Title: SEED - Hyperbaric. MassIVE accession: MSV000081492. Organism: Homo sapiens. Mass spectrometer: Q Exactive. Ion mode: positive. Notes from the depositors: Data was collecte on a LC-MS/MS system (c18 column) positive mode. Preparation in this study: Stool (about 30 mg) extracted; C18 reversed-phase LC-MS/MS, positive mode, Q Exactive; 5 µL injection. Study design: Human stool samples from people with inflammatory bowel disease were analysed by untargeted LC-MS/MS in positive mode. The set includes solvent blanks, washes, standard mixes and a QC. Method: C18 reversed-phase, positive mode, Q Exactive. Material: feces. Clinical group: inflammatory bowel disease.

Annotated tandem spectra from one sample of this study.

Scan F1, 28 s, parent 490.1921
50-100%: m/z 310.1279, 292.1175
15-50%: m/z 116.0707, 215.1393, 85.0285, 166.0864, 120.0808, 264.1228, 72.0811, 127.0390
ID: C21H32NO12+; most likely C21H31NO12 as [M+H]+. No structure assigned. Likely class: Carboxylic acids and derivatives.
Assigned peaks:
310.1279 C15H20NO6+
292.1175 C15H18NO5+
264.1228 C14H18NO4+
166.0864 C9H12NO2+
127.0390 C6H7O3+
120.0808 C8H10N+
116.0707 C5H10NO2+
85.0285 C4H5O2+
72.0811 C4H10N+
Chance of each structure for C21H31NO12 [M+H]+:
O=C(O)C(Cc1ccccc1)NCC1(O)OCC(O)C(OC2OC(CO)C(O)C(O)C2O)C1O: 0.24
O=C(O)C(Cc1ccccc1)NCC1(O)OC(CO)C(OC2OC(CO)C(O)C(O)C2O)C1O (in silico): 0.06
other: 0.70

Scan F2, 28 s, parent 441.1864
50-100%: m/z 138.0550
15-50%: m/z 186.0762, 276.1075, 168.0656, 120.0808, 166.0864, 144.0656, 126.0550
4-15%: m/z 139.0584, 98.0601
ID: C20H29N2O9+; most likely C20H28N2O9 as [M+H]+. No structure assigned.
Assigned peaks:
276.1075 C11H18NO7+
186.0762 C8H12NO4+
168.0656 C8H10NO3+
166.0864 C9H12NO2+
144.0656 C6H10NO3+
138.0550 C7H8NO2+
126.0550 C6H8NO2+
120.0808 C8H10N+
98.0601 C5H8NO+

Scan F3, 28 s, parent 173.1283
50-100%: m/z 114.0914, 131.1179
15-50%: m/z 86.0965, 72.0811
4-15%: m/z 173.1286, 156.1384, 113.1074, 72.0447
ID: Ion formula C8H17N2O2+; adduct and structure open. Likely class: Carboxylic acids and derivatives. May be an in-source fragment.
Assigned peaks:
173.1286 C8H17N2O2+ (precursor)
131.1179 C6H15N2O+
114.0914 C6H12NO+
113.1074 C6H13N2+
86.0965 C5H12N+
72.0811 C4H10N+
72.0447 C3H6NO+

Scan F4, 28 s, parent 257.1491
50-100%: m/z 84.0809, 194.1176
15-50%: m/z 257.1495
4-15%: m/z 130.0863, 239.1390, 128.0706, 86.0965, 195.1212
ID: C12H21N2O4+; most likely C12H20N2O4 as [M+H]+. No structure assigned. Likely class: Carboxylic acids and derivatives.
Assigned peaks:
257.1495 C12H21N2O4+ (precursor)
239.1390 C12H19N2O3+
194.1176 C11H16NO2+
130.0863 C6H12NO2+
128.0706 C6H10NO2+
86.0965 C5H12N+
84.0809 C5H10N+

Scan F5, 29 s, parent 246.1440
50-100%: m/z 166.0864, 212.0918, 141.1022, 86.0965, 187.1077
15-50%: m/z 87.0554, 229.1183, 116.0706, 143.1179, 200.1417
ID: C10H20N3O4+; most likely C10H19N3O4 as [M+H]+. No structure assigned. Likely class: Carboxylic acids and derivatives.
Assigned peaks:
229.1183 C10H17N2O4+
187.1077 C8H15N2O3+
166.0864 C9H12NO2+
143.1179 C7H15N2O+
141.1022 C7H13N2O+
116.0706 C5H10NO2+
87.0554 C3H7N2O+
86.0965 C5H12N+
Chance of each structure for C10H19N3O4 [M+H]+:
Asparaginyl-Isoleucine, CCC(C)C(NC(=O)C(N)CC(N)=O)C(=O)O: 0.18
Asn-Leu, CC(C)CC(NC(=O)C(N)CC(N)=O)C(=O)O: 0.04
other: 0.78

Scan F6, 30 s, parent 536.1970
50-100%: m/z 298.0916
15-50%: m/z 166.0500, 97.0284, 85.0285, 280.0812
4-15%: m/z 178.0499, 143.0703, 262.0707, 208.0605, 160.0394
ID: The ion is best explained as C22H34NO14+.
Assigned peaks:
298.0916 C13H16NO7+
280.0812 C13H14NO6+
262.0707 C13H12NO5+
208.0605 C10H10NO4+
178.0499 C9H8NO3+
166.0500 C8H8NO3+
160.0394 C9H6NO2+
143.0703 C7H11O3+
97.0284 C5H5O2+
85.0285 C4H5O2+

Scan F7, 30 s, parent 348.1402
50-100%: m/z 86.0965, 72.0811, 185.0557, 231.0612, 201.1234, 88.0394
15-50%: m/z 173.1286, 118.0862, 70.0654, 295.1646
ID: C13H22N3O8+; most likely C13H21N3O8 as [M+H]+. No structure assigned.
Assigned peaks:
231.0612 C8H11N2O6+
201.1234 C9H17N2O3+
185.0557 C7H9N2O4+
173.1286 C8H17N2O2+
118.0862 C5H12NO2+
88.0394 C3H6NO2+
86.0965 C5H12N+
72.0811 C4H10N+
70.0654 C4H8N+
Chance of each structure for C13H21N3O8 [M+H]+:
Asp-Asp-Val, CC(C)C(NC(=O)C(CC(=O)O)NC(=O)C(N)CC(=O)O)C(=O)O: 0.47
other: 0.53

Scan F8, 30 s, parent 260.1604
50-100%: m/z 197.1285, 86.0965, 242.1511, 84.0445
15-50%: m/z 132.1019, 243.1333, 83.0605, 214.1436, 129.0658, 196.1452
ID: C11H22N3O4+; most likely C11H21N3O4 as [M+H]+. No structure assigned. Likely class: Carboxylic acids and derivatives.
Assigned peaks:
243.1333 C11H19N2O4+
197.1285 C10H17N2O2+
196.1452 C10H18N3O+
132.1019 C6H14NO2+
129.0658 C5H9N2O2+
86.0965 C5H12N+
84.0445 C4H6NO+
83.0605 C4H7N2+
Chance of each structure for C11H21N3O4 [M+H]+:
Gln-Ile, CCC(C)C(NC(=O)C(N)CCC(N)=O)C(=O)O: 0.10
Gln-Leu, CC(C)CC(NC(=O)C(N)CCC(N)=O)C(=O)O: 0.06
other: 0.84

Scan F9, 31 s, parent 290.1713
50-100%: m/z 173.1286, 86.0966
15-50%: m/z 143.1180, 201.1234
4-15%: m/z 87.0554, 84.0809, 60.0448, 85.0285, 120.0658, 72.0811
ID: C12H24N3O5+; most likely C12H23N3O5 as [M+H]+. No structure assigned.
Assigned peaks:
201.1234 C9H17N2O3+
173.1286 C8H17N2O2+
143.1180 C7H15N2O+
120.0658 C4H10NO3+
87.0554 C3H7N2O+
86.0966 C5H12N+
85.0285 C4H5O2+
84.0809 C5H10N+
72.0811 C4H10N+
60.0448 C2H6NO+
Chance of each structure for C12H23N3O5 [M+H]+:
Gly-Thr-Ile, CCC(C)C(NC(=O)C(NC(=O)CN)C(C)O)C(=O)O: 0.08
Ser-Ala-Ile, CCC(C)C(NC(=O)C(C)NC(=O)C(N)CO)C(=O)O: 0.04
Gly-Ile-Thr, CCC(C)C(NC(=O)CN)C(=O)NC(C(=O)O)C(C)O: 0.04
other: 0.84

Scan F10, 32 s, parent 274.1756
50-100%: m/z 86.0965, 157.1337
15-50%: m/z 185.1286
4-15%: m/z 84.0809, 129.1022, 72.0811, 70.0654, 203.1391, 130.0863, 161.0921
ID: C12H24N3O4+; most likely C12H23N3O4 as [M+H]+. No structure assigned.
Assigned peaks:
203.1391 C9H19N2O3+
185.1286 C9H17N2O2+
161.0921 C6H13N2O3+
157.1337 C8H17N2O+
130.0863 C6H12NO2+
129.1022 C6H13N2O+
86.0965 C5H12N+
84.0809 C5H10N+
72.0811 C4H10N+
70.0654 C4H8N+
Chance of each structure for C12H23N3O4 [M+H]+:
Ile-Ala-Ala, CCC(C)C(N)C(=O)NC(C)C(=O)NC(C)C(=O)O: 0.15
Leu-Ala-Ala, CC(C)CC(N)C(=O)NC(C)C(=O)NC(C)C(=O)O: 0.11
other: 0.74

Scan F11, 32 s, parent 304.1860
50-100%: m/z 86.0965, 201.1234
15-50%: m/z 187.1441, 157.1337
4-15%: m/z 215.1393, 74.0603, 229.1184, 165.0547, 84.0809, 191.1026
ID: C13H26N3O5+; most likely C13H25N3O5 as [M+H]+. No structure assigned.
Assigned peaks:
229.1184 C10H17N2O4+
215.1393 C10H19N2O3+
201.1234 C9H17N2O3+
191.1026 C7H15N2O4+
187.1441 C9H19N2O2+
165.0547 C9H9O3+
157.1337 C8H17N2O+
86.0965 C5H12N+
84.0809 C5H10N+
74.0603 C3H8NO+

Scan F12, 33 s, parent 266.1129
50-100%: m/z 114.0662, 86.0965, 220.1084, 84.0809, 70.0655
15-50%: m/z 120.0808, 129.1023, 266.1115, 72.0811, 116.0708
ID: Tentative composition C12H16N3O4+.
Assigned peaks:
266.1115 C12H16N3O4+ (precursor)
220.1084 C11H14N3O2+
129.1023 C6H13N2O+
120.0808 C8H10N+
114.0662 C4H8N3O+
86.0965 C5H12N+
84.0809 C5H10N+
72.0811 C4H10N+
70.0655 C4H8N+

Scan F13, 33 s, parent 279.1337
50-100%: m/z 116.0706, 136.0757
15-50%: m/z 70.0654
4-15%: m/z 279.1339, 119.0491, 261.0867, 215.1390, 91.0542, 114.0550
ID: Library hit: tyrosyl-proline; C14H18N2O4; [M+H]+; NC(Cc1ccc(O)cc1)C(=O)N1CCCC1C(=O)O. (Organic acids and derivatives / Carboxylic acids and derivatives).
Assigned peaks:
279.1339 C14H19N2O4+ (precursor)
136.0757 C8H10NO+ tyrosine immonium
119.0491 C8H7O+
116.0706 C5H10NO2+
114.0550 C5H8NO2+
91.0542 C7H7+ benzyl/tropylium
70.0654 C4H8N+ pyrrolinium (proline/pyrrolidine immonium)

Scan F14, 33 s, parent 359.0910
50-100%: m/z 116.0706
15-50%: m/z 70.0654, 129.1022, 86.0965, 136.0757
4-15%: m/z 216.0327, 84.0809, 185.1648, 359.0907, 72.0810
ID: C14H19N2O7S+; most likely C14H18N2O7S as [M+H]+. No structure assigned. Likely class: Carboxylic acids and derivatives.
Assigned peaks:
359.0907 C14H19N2O7S+ (precursor)
216.0327 C8H10NO4S+
136.0757 C8H10NO+
129.1022 C6H13N2O+
116.0706 C5H10NO2+
86.0965 C5H12N+
84.0809 C5H10N+
72.0810 C4H10N+
70.0654 C4H8N+
Chance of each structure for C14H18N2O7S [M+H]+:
NC(Cc1ccc(OS(=O)(=O)O)cc1)C(=O)N1CCCC1C(=O)O (in silico): 0.21
other: 0.79

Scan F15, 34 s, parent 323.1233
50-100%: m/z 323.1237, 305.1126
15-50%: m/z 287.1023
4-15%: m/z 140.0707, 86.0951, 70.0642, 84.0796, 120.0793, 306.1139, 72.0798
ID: C15H19N2O6+; most likely C15H18N2O6 as [M+H]+. No structure assigned.
Assigned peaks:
323.1237 C15H19N2O6+ (precursor)
305.1126 C15H17N2O5+
287.1023 C15H15N2O4+
140.0707 C7H10NO2+
72.0798 C4H10N+
70.0642 C4H8N+

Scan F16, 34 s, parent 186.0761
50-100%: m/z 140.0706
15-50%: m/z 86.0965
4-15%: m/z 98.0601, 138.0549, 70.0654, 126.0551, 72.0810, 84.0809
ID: Ion formula C8H12NO4+; adduct and structure open.
Assigned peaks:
140.0706 C7H10NO2+
138.0549 C7H8NO2+
126.0551 C6H8NO2+
98.0601 C5H8NO+
86.0965 C5H12N+
84.0809 C5H10N+
72.0810 C4H10N+
70.0654 C4H8N+

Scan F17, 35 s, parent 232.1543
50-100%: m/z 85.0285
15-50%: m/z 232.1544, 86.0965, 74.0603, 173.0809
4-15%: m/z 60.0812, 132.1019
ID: CAR 4:0, C11H21NO4, [M+H]+; acylcarnitine by its class-specific fragments. Branching and the place of the chain on the backbone are not determined.
Assigned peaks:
232.1544 C11H22NO4+ (precursor)
173.0809 C8H13O4+
132.1019 C6H14NO2+
86.0965 C5H12N+
85.0285 C4H5O2+
74.0603 C3H8NO+
60.0812 C3H10N+

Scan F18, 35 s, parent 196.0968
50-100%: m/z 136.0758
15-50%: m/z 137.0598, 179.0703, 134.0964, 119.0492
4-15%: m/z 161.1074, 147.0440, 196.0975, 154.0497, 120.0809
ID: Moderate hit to Tyrosine methyl ester, NC(Cc1ccc(O)cc1)C(=O)OC; C10H13NO3 as [M+H]+. The formula is firmer than the structure.
Assigned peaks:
196.0975 C10H14NO3+ (precursor)
179.0703 C10H11O3+
147.0440 C9H7O2+
137.0598 C8H9O2+
136.0758 C8H10NO+
119.0492 C8H7O+

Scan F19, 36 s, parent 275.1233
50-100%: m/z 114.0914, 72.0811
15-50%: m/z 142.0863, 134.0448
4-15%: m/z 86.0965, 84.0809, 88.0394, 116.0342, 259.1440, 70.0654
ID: C11H19N2O6+; most likely C11H18N2O6 as [M+H]+. No structure assigned. Likely class: Carboxylic acids and derivatives.
Assigned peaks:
142.0863 C7H12NO2+
134.0448 C4H8NO4+
116.0342 C4H6NO3+
114.0914 C6H12NO+
88.0394 C3H6NO2+
86.0965 C5H12N+
84.0809 C5H10N+
72.0811 C4H10N+
70.0654 C4H8N+

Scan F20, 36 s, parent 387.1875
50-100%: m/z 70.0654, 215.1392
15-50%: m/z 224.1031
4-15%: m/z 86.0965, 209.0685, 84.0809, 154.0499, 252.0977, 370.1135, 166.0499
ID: C16H27N4O7+; most likely C16H26N4O7 as [M+H]+. No structure assigned. Likely class: Polypeptides.
Assigned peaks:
252.0977 C11H14N3O4+
224.1031 C10H14N3O3+
215.1392 C10H19N2O3+
209.0685 C10H11NO4+•
166.0499 C8H8NO3+
154.0499 C7H8NO3+
86.0965 C5H12N+
84.0809 C5H10N+
70.0654 C4H8N+
Chance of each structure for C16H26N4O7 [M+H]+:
CC(C)C(NC(=O)C1CCCN1C(=O)CNC(=O)C(N)CC(=O)O)C(=O)O (in silico): 0.19
other: 0.81

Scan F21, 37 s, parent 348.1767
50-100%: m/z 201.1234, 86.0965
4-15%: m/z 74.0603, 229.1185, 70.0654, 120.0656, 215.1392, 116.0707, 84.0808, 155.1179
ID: C14H26N3O7+; most likely C14H25N3O7 as [M+H]+. No structure assigned.
Assigned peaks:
229.1185 C10H17N2O4+
215.1392 C10H19N2O3+
201.1234 C9H17N2O3+
155.1179 C8H15N2O+
120.0656 C4H10NO3+
116.0707 C5H10NO2+
86.0965 C5H12N+
84.0808 C5H10N+
74.0603 C3H8NO+
70.0654 C4H8N+
Chance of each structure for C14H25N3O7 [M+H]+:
Asp-Leu-Thr, CC(C)CC(NC(=O)C(N)CC(=O)O)C(=O)NC(C(=O)O)C(C)O: 0.19
Asp-Ile-Thr, CCC(C)C(NC(=O)C(N)CC(=O)O)C(=O)NC(C(=O)O)C(C)O: 0.13
other: 0.68

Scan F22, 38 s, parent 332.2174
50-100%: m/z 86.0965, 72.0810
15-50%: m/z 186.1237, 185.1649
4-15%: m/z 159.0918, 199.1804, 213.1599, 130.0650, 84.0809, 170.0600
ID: C15H30N3O5+; most likely C15H29N3O5 as [M+H]+. No structure assigned.
Assigned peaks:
213.1599 C11H21N2O2+
199.1804 C11H23N2O+
186.1237 C8H16N3O2+
185.1649 C10H21N2O+
170.0600 C11H8NO+
159.0918 C10H11N2+
130.0650 C9H8N+
86.0965 C5H12N+
84.0809 C5H10N+
72.0810 C4H10N+

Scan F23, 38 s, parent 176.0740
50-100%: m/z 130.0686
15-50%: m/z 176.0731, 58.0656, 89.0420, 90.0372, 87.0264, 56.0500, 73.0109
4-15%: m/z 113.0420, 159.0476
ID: Ion formula C7H14NO2S+; adduct and structure open. Likely class: Carboxylic acids and derivatives.
Assigned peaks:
176.0731 C7H14NO2S+ (precursor)
159.0476 C7H11O2S+
130.0686 C6H12NS+
113.0420 C6H9S+
90.0372 C3H8NS+
89.0420 C4H9S+
87.0264 C4H7S+
73.0109 C3H5S+
58.0656 C3H8N+
56.0500 C3H6N+

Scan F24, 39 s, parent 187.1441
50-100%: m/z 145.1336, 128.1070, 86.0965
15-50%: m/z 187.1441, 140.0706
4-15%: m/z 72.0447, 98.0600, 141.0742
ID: [M+H]+, C9H18N2O2, CC(=O)NCCCCCNC(C)=O, N-(5-acetamidopentyl)acetamide [level 2]. Compound class: Organic acids and derivatives > Carboxylic acids and derivatives.
Assigned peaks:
187.1441 C9H19N2O2+ (precursor)
145.1336 C7H17N2O+
128.1070 C7H14NO+
86.0965 C5H12N+
72.0447 C3H6NO+

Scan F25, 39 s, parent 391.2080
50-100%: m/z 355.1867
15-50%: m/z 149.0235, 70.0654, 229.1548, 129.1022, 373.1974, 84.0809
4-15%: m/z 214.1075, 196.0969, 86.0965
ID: C17H31N2O8+; most likely C17H30N2O8 as [M+H]+. No structure assigned. Likely class: Carboxylic acids and derivatives.
Assigned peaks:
373.1974 C17H29N2O7+
355.1867 C17H27N2O6+
229.1548 C11H21N2O3+
214.1075 C10H16NO4+
196.0969 C10H14NO3+
149.0235 C8H5O3+
129.1022 C6H13N2O+
86.0965 C5H12N+
84.0809 C5H10N+
70.0654 C4H8N+
Chance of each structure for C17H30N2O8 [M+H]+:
CC(C)CC(NC(=O)C1CCCN1CC(=O)C(O)C(O)C(O)CO)C(=O)O (in silico): 0.06
CCC(C)C(NC(=O)C1CCCN1CC(=O)C(O)C(O)C(O)CO)C(=O)O (in silico): 0.05
other: 0.89

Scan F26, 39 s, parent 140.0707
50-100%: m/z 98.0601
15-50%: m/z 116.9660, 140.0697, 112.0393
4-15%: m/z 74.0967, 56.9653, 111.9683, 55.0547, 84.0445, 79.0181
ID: Ion formula C7H10NO2+; adduct and structure open.
Assigned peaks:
140.0697 C7H10NO2+ (precursor)
112.0393 C5H6NO2+
98.0601 C5H8NO+
84.0445 C4H6NO+
79.0181 C5H3O+
55.0547 C4H7+

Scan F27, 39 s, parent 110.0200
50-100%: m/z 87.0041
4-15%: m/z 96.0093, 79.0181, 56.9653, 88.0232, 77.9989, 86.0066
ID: No annotation.

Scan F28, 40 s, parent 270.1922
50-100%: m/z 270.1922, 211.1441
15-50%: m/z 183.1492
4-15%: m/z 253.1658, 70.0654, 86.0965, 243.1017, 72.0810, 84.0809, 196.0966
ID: C12H24N5O2+; most likely C12H23N5O2 as [M+H]+. No structure assigned. Likely class: Carboxylic acids and derivatives.
Assigned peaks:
270.1922 C12H24N5O2+ (precursor)
253.1658 C12H21N4O2+
211.1441 C11H19N2O2+
183.1492 C10H19N2O+
86.0965 C5H12N+
84.0809 C5H10N+
72.0810 C4H10N+
70.0654 C4H8N+
Chance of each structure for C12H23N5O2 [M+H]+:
cyclo(L-Leu-Arg), CC(C)CC1NC(=O)C(CCCNC(=N)N)NC1=O: 0.36
CCC(C)C1NC(=O)C(CCCNC(=N)N)NC1=O (in silico): 0.08
other: 0.56

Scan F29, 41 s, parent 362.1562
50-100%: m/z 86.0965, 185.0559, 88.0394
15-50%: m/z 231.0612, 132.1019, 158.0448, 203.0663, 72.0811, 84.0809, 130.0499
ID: C14H24N3O8+; most likely C14H23N3O8 as [M+H]+. No structure assigned.
Assigned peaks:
231.0612 C8H11N2O6+
203.0663 C7H11N2O5+
185.0559 C7H9N2O4+
158.0448 C6H8NO4+
132.1019 C6H14NO2+
130.0499 C5H8NO3+
88.0394 C3H6NO2+
86.0965 C5H12N+
84.0809 C5H10N+
72.0811 C4H10N+
Chance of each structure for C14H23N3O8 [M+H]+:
Asp-Asp-Ile, CCC(C)C(NC(=O)C(CC(=O)O)NC(=O)C(N)CC(=O)O)C(=O)O: 0.12
Asp-Asp-Leu, CC(C)CC(NC(=O)C(CC(=O)O)NC(=O)C(N)CC(=O)O)C(=O)O: 0.11
other: 0.77

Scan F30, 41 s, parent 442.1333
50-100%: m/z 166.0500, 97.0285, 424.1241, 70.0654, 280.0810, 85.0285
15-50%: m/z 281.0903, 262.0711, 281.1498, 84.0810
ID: Tentative composition C19H24NO11+.
Assigned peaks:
424.1241 C19H22NO10+
281.0903 C13H15NO6+•
280.0810 C13H14NO6+
262.0711 C13H12NO5+
166.0500 C8H8NO3+
97.0285 C5H5O2+
85.0285 C4H5O2+
84.0810 C5H10N+
70.0654 C4H8N+

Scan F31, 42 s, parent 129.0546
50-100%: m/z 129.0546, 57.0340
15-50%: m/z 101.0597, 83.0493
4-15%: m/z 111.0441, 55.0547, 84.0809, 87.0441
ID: C6H9O3+; most likely C6H8O3 as [M+H]+. No structure assigned.
Assigned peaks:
129.0546 C6H9O3+ (precursor)
111.0441 C6H7O2+
101.0597 C5H9O2+
87.0441 C4H7O2+
83.0493 C5H7O+
57.0340 C3H5O+
55.0547 C4H7+

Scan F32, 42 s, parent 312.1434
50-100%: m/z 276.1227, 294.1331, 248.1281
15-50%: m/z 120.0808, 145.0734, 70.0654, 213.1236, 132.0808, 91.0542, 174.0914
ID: C15H22NO6+; most likely C15H21NO6 as [M+H]+. No structure assigned.
Assigned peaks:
294.1331 C15H20NO5+
276.1227 C15H18NO4+
248.1281 C14H18NO3+
174.0914 C11H12NO+
132.0808 C9H10N+
120.0808 C8H10N+
91.0542 C7H7+
70.0654 C4H8N+
Chance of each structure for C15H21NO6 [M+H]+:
CC1OC(O)(CNC(Cc2ccccc2)C(=O)O)C(O)C1O (in silico): 0.13
other: 0.87

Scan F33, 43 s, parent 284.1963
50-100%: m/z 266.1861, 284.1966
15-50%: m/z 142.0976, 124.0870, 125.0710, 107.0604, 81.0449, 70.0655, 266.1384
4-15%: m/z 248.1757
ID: C14H26N3O3+; most likely C14H25N3O3 as [M+H]+. No structure assigned.
Assigned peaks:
284.1966 C14H26N3O3+ (precursor)
266.1861 C14H24N3O2+
248.1757 C14H22N3O+
142.0976 C6H12N3O+
125.0710 C6H9N2O+
124.0870 C6H10N3+
107.0604 C6H7N2+
81.0449 C4H5N2+
70.0655 C4H8N+
Chance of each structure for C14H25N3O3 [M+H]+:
CCCCCC(O)CC(=O)NC(CO)Cc1cnc[nH]1 (in silico): 0.07
CCC(O)CCCCC(=O)NC(CO)Cc1cnc[nH]1 (in silico): 0.03
O=C(CCCCCCCO)NC(CO)Cc1cnc[nH]1 (in silico): 0.03
other: 0.87

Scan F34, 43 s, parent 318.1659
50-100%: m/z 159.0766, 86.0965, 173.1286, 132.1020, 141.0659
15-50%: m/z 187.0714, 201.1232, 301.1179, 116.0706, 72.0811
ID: C13H24N3O6+; most likely C13H23N3O6 as [M+H]+. No structure assigned.
Assigned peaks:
201.1232 C9H17N2O3+
187.0714 C7H11N2O4+
173.1286 C8H17N2O2+
159.0766 C6H11N2O3+
141.0659 C6H9N2O2+
132.1020 C6H14NO2+
116.0706 C5H10NO2+
86.0965 C5H12N+
72.0811 C4H10N+

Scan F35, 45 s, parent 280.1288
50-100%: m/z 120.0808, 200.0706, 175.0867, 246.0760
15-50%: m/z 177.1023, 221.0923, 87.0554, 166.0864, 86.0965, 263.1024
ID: [M+H]+ of asparaginyl-phenylalanine (C13H17N3O4); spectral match. C(N)(CC(N)=O)C(=O)NC(Cc1ccccc1)C(=O)O. Compound class: Organic acids and derivatives / Carboxylic acids and derivatives.
Assigned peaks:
263.1024 C13H15N2O4+
221.0923 C11H13N2O3+
200.0706 C12H10NO2+
177.1023 C10H13N2O+
175.0867 C10H11N2O+
166.0864 C9H12NO2+
120.0808 C8H10N+ phenylalanine immonium
87.0554 C3H7N2O+
86.0965 C5H12N+

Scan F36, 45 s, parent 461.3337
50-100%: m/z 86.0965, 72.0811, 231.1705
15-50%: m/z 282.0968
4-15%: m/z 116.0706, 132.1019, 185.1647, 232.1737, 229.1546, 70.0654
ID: Ion formula C22H45N4O6+; adduct and structure open. Likely class: Carboxylic acids and derivatives.
Assigned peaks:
231.1705 C11H23N2O3+
229.1546 C11H21N2O3+
185.1647 C10H21N2O+
132.1019 C6H14NO2+
116.0706 C5H10NO2+
86.0965 C5H12N+
72.0811 C4H10N+
70.0654 C4H8N+

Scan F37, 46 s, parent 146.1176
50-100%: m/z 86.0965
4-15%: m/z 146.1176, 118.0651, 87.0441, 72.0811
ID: Ion formula C7H16NO2+; adduct and structure open. Likely class: Carboxylic acids and derivatives.
Assigned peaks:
146.1176 C7H16NO2+ (precursor)
87.0441 C4H7O2+
86.0965 C5H12N+
72.0811 C4H10N+

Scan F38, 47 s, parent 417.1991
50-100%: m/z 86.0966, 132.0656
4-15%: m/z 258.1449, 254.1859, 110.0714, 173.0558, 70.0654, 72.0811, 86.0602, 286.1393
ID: C17H29N4O8+; most likely C17H28N4O8 as [M+H]+. No structure assigned. Likely class: Carboxylic acids and derivatives.
Assigned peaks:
286.1393 C12H20N3O5+
258.1449 C11H20N3O4+
254.1859 C13H24N3O2+
173.0558 C6H9N2O4+
132.0656 C5H10NO3+
110.0714 C5H8N3+
86.0966 C5H12N+
86.0602 C4H8NO+
72.0811 C4H10N+
70.0654 C4H8N+
Chance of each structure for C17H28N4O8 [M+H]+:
CCC(C)C(NC(=O)C(CC(=O)O)NC(=O)CN)C(=O)N1CC(O)CC1C(=O)O (in silico): 0.15
CC(C)CC(NC(=O)C(CC(=O)O)NC(=O)CN)C(=O)N1CC(O)CC1C(=O)O (in silico): 0.04
other: 0.81
